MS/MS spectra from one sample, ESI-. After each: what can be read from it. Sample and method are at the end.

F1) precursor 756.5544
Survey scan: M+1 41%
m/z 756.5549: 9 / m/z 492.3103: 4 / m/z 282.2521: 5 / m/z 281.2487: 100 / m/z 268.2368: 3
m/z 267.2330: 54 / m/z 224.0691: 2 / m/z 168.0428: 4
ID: Ion C42H79NO8P-, likely [M-H]- of C42H80NO8P; structure open. Confidence 0.99. tR 742 s. Energy setting: 30.
Peaks:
  m/z 756.5549 precursor
  m/z 281.2487 C18H33O2-
  m/z 267.2330 C17H31O2-

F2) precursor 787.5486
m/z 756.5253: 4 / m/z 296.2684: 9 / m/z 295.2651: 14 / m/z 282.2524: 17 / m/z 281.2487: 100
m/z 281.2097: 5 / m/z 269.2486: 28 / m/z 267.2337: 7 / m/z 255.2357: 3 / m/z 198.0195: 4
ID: Ion C43H80O10P-, likely [M-H]- of C43H81O10P; structure open. Class: Glycerophospholipids. Confidence 0.94. tR 747 s. Energy setting: 30.
Peaks:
  m/z 295.2651 C19H35O2-
  m/z 281.2487 C18H33O2-
  m/z 269.2486 C17H33O2-
  m/z 267.2337 C17H31O2-

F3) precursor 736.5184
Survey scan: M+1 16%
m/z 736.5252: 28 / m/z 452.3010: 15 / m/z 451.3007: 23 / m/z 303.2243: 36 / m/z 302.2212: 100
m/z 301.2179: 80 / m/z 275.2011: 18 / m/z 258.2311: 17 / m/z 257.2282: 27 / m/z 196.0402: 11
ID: No confident match or formula. tR 749 s. Energy setting: 30.

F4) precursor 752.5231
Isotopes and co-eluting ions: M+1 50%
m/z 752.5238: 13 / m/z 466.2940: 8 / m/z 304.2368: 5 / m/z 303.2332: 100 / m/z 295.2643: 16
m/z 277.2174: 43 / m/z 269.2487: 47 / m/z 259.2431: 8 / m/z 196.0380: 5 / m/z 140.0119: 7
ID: PE 37:4, C42H76NO8P, [M-H]-; phosphatidylethanolamine by its class-specific fragments. tR 753 s. Energy setting: 30.
Peaks:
  m/z 752.5238 precursor
  m/z 466.2940 C22H45NO7P-
  m/z 303.2332 C20H31O2-
  m/z 295.2643 C19H35O2-
  m/z 277.2174 C18H29O2-
  m/z 269.2487 C17H33O2-
  m/z 259.2431 C19H31-
  m/z 196.0380 C5H11NO5P-
  m/z 140.0119 C2H7NO4P-

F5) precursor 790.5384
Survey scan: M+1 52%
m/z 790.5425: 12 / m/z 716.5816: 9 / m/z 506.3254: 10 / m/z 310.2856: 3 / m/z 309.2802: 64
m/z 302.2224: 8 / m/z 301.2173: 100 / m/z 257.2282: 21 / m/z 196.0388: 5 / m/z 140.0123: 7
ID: Fragments are those of a phosphatidylethanolamine. Mass fits PE 20:1_20:5, C45H78NO8P, as [M-H]-. Double-bond positions are not determined. tR 756 s. Energy setting: 30.
Peaks:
  m/z 790.5425 precursor
  m/z 506.3254 C25H49NO7P-
  m/z 309.2802 C20H37O2-
  m/z 301.2173 C20H29O2-
  m/z 257.2282 C19H29-
  m/z 196.0388 C5H11NO5P-
  m/z 140.0123 C2H7NO4P-

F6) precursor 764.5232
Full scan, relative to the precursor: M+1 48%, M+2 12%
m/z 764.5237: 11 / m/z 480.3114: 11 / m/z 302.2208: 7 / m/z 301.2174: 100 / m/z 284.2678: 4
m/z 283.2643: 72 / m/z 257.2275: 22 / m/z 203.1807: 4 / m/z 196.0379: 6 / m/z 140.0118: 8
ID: [M-H]- of PE 18:0_20:5, C43H76NO8P (rule-based lipid annotation). tR 759 s. Energy setting: 30.
Peaks:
  m/z 764.5237 precursor
  m/z 301.2174 C20H29O2-
  m/z 283.2643 C18H35O2-
  m/z 257.2275 C19H29-
  m/z 196.0379 C5H11NO5P-
  m/z 140.0118 C2H7NO4P-

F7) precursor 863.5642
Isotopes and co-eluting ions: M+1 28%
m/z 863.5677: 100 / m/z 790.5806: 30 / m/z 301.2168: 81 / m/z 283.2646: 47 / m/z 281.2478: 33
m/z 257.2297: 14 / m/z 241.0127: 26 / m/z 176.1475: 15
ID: Lipid: PI 18:0_18:1 (C45H85O13P, [M-H]-). tR 760 s. Energy setting: 30.
Peaks:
  m/z 863.5677 precursor
  m/z 301.2168 C20H29O2-
  m/z 283.2646 C18H35O2-
  m/z 281.2478 C18H33O2-
  m/z 241.0127 C6H10O8P-

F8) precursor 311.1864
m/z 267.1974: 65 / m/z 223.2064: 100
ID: Ion C17H27O5-, likely [M-H]- of C17H28O5; structure open. Confidence 0.91. tR 761 s. Energy setting: 30.
Chance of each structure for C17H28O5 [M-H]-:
  COC(C)(C)CCCC(C)CC=C(C(=O)O)C(C)=CC(=O)O: 13%
  11-(2-hydroxy-3,4-dimethyl-5-oxofuran-2-yl)undecanoic acid, CC1=C(C)C(O)(CCCCCCCCCCC(=O)O)OC1=O: 5%
  not listed: 82%
Peaks:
  m/z 267.1974 C16H27O3-
  m/z 223.2064 C15H27O-

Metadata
Sample origin: Caenorhabditis elegans
Instrument: Thermo Orbitrap ID-X Tribrid
Preparation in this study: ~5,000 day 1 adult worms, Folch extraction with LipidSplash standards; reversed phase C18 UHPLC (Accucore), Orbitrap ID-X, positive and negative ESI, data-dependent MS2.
Time: day 1 adult
Genotype: wild type
Material: whole worms (day 1 adults)
Medium: NGM plates with OP50, 51 mM NaCl
Method: negative mode lipidomics, C18
Dataset: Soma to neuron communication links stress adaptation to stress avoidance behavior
